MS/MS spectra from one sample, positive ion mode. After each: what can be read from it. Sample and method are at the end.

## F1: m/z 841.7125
184.0728:100[C5H15NO4P+] 781.7124:58 823.7482:29 782.6910:24 780.7562:10 717.6893:3 794.6306:2 764.6506:2
Assignment: Level 3: SM 44:2;O2 | C49H97N2O6P | [M+H]+. Sum composition; the individual chains are not resolved. It comes off at 1459 s.

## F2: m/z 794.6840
264.2681:100[C18H34N+] 252.2684:13[C17H34N+] 282.2789:13[C18H36NO+] 265.2715:12 616.6390:5[C42H82NO+ (C6H10O6 lost)] 632.6340:3 368.3885:3 614.6226:2
Assignment: Likely formula C48H93NO8 ([M+H-H2O]+, ion C48H92NO7+). Likely class: Sphingolipids. (p = 0.99). It comes off at 1460 s.

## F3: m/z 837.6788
654.6154:100 778.6078:45[C44H86NNaO6P+ (C3H9N lost)] 655.6191:43 779.6125:20 146.9817:17[C2H5NaO4P+] 656.6241:4 837.6821:3[C47H95N2NaO6P+ (precursor)] 614.6226:3 632.6348:3 780.6155:2
Assignment: Likely formula C47H95N2O6P ([M+Na]+, ion C47H95N2NaO6P+). Likely class: Sphingolipids. (p = 0.99). It comes off at 1447 s.

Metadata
Organism or sample type: Homo sapiens
MS platform: LTQ Velos ETD
Preparation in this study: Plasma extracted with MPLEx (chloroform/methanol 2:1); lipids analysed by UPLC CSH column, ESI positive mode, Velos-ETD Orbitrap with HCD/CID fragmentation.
Material: blood plasma
Clinical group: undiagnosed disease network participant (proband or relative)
Method: LC-MS/MS lipidomics, positive mode
Data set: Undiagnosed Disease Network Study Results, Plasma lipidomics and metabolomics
